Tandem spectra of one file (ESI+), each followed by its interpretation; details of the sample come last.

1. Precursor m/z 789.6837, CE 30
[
    789.6857/8.0 = precursor
    185.0768/3.4
    184.0733/100.0 = C5H15NO4P+
    125.0000/8.8 = C2H6O4P+
    86.0970/14.9 = C5H12N+
    60.0814/3.1
]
sphingomyelin; SM 40:0;O2; C45H93N2O6P; [M+H]+. Sum composition; the individual chains are not resolved.

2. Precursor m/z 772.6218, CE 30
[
    772.6213/17.6 = precursor
    184.0733/100.0 = C5H15NO4P+
    125.0000/9.2 = C2H6O4P+
    86.0970/17.3 = C5H12N+
    60.0815/3.4
]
ether phosphatidylcholine; PC O-36:2; C44H86NO7P; [M+H]+.

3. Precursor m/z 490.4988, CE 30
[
    490.4983/100.0 = precursor
    434.4358/1.2
    420.4209/1.0
    408.4189/0.9
    266.2842/21.5 = C18H36N+
    256.2636/3.8 = C16H34NO+
    252.2686/33.0 = C17H34N+
    242.2479/2.3 = C15H32NO+
    239.2371/1.7 = C16H31O+
    207.9577/1.2
    199.7772/0.8
    196.2057/1.1
    184.2059/1.5 = C12H26N+
    170.1905/1.8 = C11H24N+
    156.1748/1.7 = C10H22N+
    154.1590/1.0
    151.1481/1.3 = C11H19+
    142.1591/1.5 = C9H20N+
    137.1327/1.4 = C10H17+
    128.1432/1.4 = C8H18N+
    123.1171/4.9 = C9H15+
    114.1280/1.0
    111.1172/2.4 = C8H15+
    109.1016/12.9 = C8H13+
    100.1123/0.9
    97.1017/9.6 = C7H13+
    95.0861/17.1 = C7H11+
    85.1018/4.3 = C6H13+
    84.0814/1.0
    83.0862/14.8 = C6H11+
    81.0705/13.8 = C6H9+
    71.0862/7.9 = C5H11+
    69.0706/13.1 = C5H9+
    67.0549/9.2 = C5H7+
    57.0706/10.1 = C4H9+
    55.0550/8.6 = C4H7+
]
The ion is C33H64NO+.

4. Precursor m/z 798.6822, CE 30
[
    780.6707/24.1
    618.6181/24.9
    600.6071/7.8
    282.2791/8.3
    278.2838/3.6
    264.2684/100.0
    252.2683/8.1
    250.2525/2.2
    95.0859/2.5
    82.0657/5.9 = C5H8N+
]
Head-group and chain ions give hexosylceramide: HexCer 18:1;O2/23:0, C47H91NO8, [M+H]+.

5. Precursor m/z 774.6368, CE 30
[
    774.6365/16.4 = precursor
    184.0733/100.0 = C5H15NO4P+
    124.9999/7.3 = C2H6O4P+
    86.0970/15.8 = C5H12N+
    60.0815/3.1
]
Lipid: PC O-36:1 (C44H88NO7P, [M+H]+). Sum composition; the individual chains are not resolved.

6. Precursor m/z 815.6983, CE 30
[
    815.6979/6.9 = precursor
    185.0763/2.9
    184.0728/100.0
    124.9996/8.4 = C2H6O4P+
    86.0967/14.6 = C5H12N+
    60.0813/3.5
]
Fragments are those of a sphingomyelin. Mass fits SM 42:1;O2, C47H95N2O6P, as [M+H]+.

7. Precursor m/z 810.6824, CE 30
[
    810.6817/20.5 = precursor
    648.6291/5.9
    632.6339/4.8
    630.6185/26.6
    618.6184/2.7
    282.2789/5.0
    264.2685/100.0
    252.2685/13.6 = C17H34N+
    95.0860/3.5
    93.0704/2.0
    83.0861/2.2
    82.0657/5.7 = C5H8N+
    81.0705/3.5
    79.0548/2.1
    69.0705/2.3
    67.0549/3.3
]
hexosylceramide; HexCer 18:1;O2/24:1; C48H91NO8; [M+H]+.

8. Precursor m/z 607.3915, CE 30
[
    607.3918/56.1 = precursor
    551.3290/65.4 = C34H48O4P+ (C4H8 lost)
    537.3112/2.3
    495.2661/100.0 = C30H40O4P+
    439.2035/76.6 = C26H32O4P+
    383.1408/55.1
    327.0780/96.0
    251.0471/4.7 = C12H12O4P+
    147.1168/2.4
    57.0706/40.0 = C4H9+
    55.0286/2.8
]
Likely formula C38H55O4P ([M+H]+, ion C38H56O4P+). Class: Organic phosphoric acids and derivatives.
Possible structures for C38H55O4P [M+H]+ (probability): CC(C)(C)c1ccc(OP(=O)(Oc2ccc(C(C)(C)C)cc2C(C)(C)C)Oc2ccc(C(C)(C)C)cc2C(C)(C)C)cc1 (in silico), p=0.15; (2-tert-butylphenyl) bis(2,4-ditert-butylphenyl) phosphate, CC(C)(C)c1ccc(OP(=O)(Oc2ccccc2C(C)(C)C)Oc2ccc(C(C)(C)C)cc2C(C)(C)C)c(C(C)(C)C)c1, p=0.14; none of these, p=0.71

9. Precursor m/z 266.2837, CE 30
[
    266.2837/100.0 = precursor
    221.1256/1.5
    157.9526/0.9
    137.1321/0.8 = C10H17+
    129.9877/0.7
    123.1168/2.2 = C9H15+
    111.1169/1.9 = C8H15+
    109.1014/5.8 = C8H13+
    98.0970/1.0 = C6H12N+
    97.1014/4.4 = C7H13+
    95.0859/11.6 = C7H11+
    84.0811/2.1 = C5H10N+
    83.0860/5.9 = C6H11+
    81.0703/9.0 = C6H9+
    75.8734/0.7
    71.0860/1.0 = C5H11+
    70.0655/1.1 = C4H8N+
    69.0704/8.2 = C5H9+
    68.9018/0.7
    67.0548/6.1 = C5H7+
    57.0705/1.6 = C4H9+
    56.0501/1.4 = C3H6N+
    55.0549/5.1 = C4H7+
]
The ion is C18H36N+.

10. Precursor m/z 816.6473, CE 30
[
    816.6448/17.0 = precursor
    184.0731/100.0 = C5H15NO4P+
    124.9998/8.7 = C2H6O4P+
    86.0969/16.1 = C5H12N+
    60.0814/3.4
]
[M+H]+ of PC 38:1, C46H90NO8P (rule-based lipid annotation).

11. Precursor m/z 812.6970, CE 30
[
    794.6866/22.8
    632.6338/22.7
    614.6229/8.0
    368.3888/2.4
    282.2791/9.6
    264.2683/100.0
    252.2685/8.2 = C17H34N+
    82.0657/5.7 = C5H8N+
    81.0704/2.4
]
Lipid: HexCer 18:1;O2/24:0 (C48H93NO8, [M+H]+).

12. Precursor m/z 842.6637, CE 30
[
    842.6627/14.1 = precursor
    824.6973/6.3
    662.6441/6.2
    644.6349/6.4 = C43H82NO2+
    282.2782/2.1
    264.2684/31.7
    252.2685/5.2 = C17H34N+
    184.0733/100.0 = C5H15NO4P+
    125.0000/8.8 = C2H6O4P+
    86.0970/17.5 = C5H12N+
    82.0656/2.8
    60.0815/3.8
]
Lipid: PC 40:2 (C48H92NO8P, [M+H]+).

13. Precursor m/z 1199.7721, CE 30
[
    1199.7722/100.0 = precursor
    921.5848/4.8
    899.6022/0.8
    566.2363/0.5
    299.9341/1.1
    220.1775/1.3
    219.1742/22.3 = C15H23O+ from *Cc1cc(C(C)(C)C)c(O)c(C(C)(C)C)c1
    203.1430/2.8 = C14H19O+
    164.1150/0.5
    163.1116/0.9 = C11H15O+
    107.0494/0.7
]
Antioxidant 1010, CC(C)(C)c1cc(CCC(=O)OCC(COC(=O)CCc2cc(C(C)(C)C)c(O)c(C(C)(C)C)c2)(COC(=O)CCc2cc(C(C)(C)C)c(O)c(C(C)(C)C)c2)COC(=O)CCc2cc(C(C)(C)C)c(O)c(C(C)(C)C)c2)cc(C(C)(C)C)c1O; C73H108O12, [M+Na]+. No standard was run.
Possible structures for C73H108O12 [M+Na]+ (probability): Antioxidant 1010, CC(C)(C)c1cc(CCC(=O)OCC(COC(=O)CCc2cc(C(C)(C)C)c(O)c(C(C)(C)C)c2)(COC(=O)CCc2cc(C(C)(C)C)c(O)c(C(C)(C)C)c2)COC(=O)CCc2cc(C(C)(C)C)c(O)c(C(C)(C)C)c2)cc(C(C)(C)C)c1O, p=0.94; none of these, p=0.06

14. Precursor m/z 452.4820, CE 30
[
    452.4827/100.0 = precursor
    256.2635/9.5 = C16H34NO+
    214.2530/0.7 = C14H32N+
    113.1181/1.0
    102.0919/1.5 = C5H12NO+
    88.0763/2.7 = C4H10NO+
    85.1017/0.9 = C6H13+
    74.0607/0.5 = C3H8NO+
    71.0862/1.8 = C5H11+
    69.0705/0.6 = C5H9+
    57.0706/3.6 = C4H9+
]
Likely formula C30H61NO ([M+H]+, ion C30H62NO+). Class: Fatty Acyls.
Possible structures for C30H61NO [M+H]+ (probability): N-tetradecylhexadecanamide, CCCCCCCCCCCCCCCC(=O)NCCCCCCCCCCCCCC, p=0.49; N-dodecyloctadecanamide, CCCCCCCCCCCCCCCCCC(=O)NCCCCCCCCCCCC, p=0.14; N-hexadecyltetradecanamide, CCCCCCCCCCCCCCCCNC(=O)CCCCCCCCCCCCC, p=0.05; none of these, p=0.32

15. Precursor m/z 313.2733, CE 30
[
    313.2733/100.0 = precursor
    257.2471/4.0
    239.2369/3.2 = C16H31O+ (C3H6O2 lost)
    137.1325/1.2
    123.1170/3.2 = C9H15+
    111.1171/1.2
    109.1015/6.2 = C8H13+
    103.0757/1.7 = C5H11O2+
    99.1172/1.2
    97.1016/4.6 = C7H13+
    95.0860/13.2 = C7H11+
    89.0602/2.6
    85.1017/15.7 = C6H13+
    83.0861/8.3 = C6H11+
    81.0704/9.9 = C6H9+
    71.0861/27.1 = C5H11+
    69.0705/5.7 = C5H9+
    67.0549/5.7 = C5H7+
    57.0706/36.2 = C4H9+
    57.0342/10.7 = C3H5O+
    55.0549/3.6 = C4H7+
]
The ion is C19H37O3+. Class: Glycerolipids.

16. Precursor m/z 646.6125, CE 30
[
    646.6132/15.0 = precursor
    628.6026/47.6
    616.6026/4.4
    611.2723/3.7
    610.5920/6.2
    282.2788/4.9
    280.2633/9.3
    264.2683/47.7
    262.2527/100.0
    252.2683/7.9
    250.2528/8.2
    109.1014/3.2
    107.0856/2.1
    96.0812/2.7
    95.0860/5.2 = C7H11+
    93.0703/2.7
    83.0861/2.6
    82.0657/12.9 = C5H8N+
    81.0705/5.3 = C6H9+
    79.0548/2.6
    69.0705/3.2
    67.0549/4.3 = C5H7+
    56.0502/4.5 = C3H6N+
]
Cer 42:3;O2, C42H79NO3, [M+H]+; ceramide by its class-specific fragments.

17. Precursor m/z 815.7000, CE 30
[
    815.6997/6.5 = precursor
    184.0733/100.0 = C5H15NO4P+
    124.9999/8.1 = C2H6O4P+
    86.0970/14.0 = C5H12N+
    60.0815/2.8
]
Lipid: SM 42:1;O2 (C47H95N2O6P, [M+H]+).

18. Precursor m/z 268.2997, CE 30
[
    268.2996/100.0 = precursor
    154.9833/1.2
    111.1170/1.9 = C8H15+
    97.1016/5.5 = C7H13+
    86.0905/1.2
    85.1017/2.6 = C6H13+
    83.0861/6.2 = C6H11+
    71.0861/3.4 = C5H11+
    69.0705/10.4 = C5H9+
    67.0741/1.2
    67.0557/1.1
    62.8842/1.3
    57.0706/4.0 = C4H9+
    55.0549/5.4 = C4H7+
]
The ion is C18H38N+. Class: Harmala alkaloids.
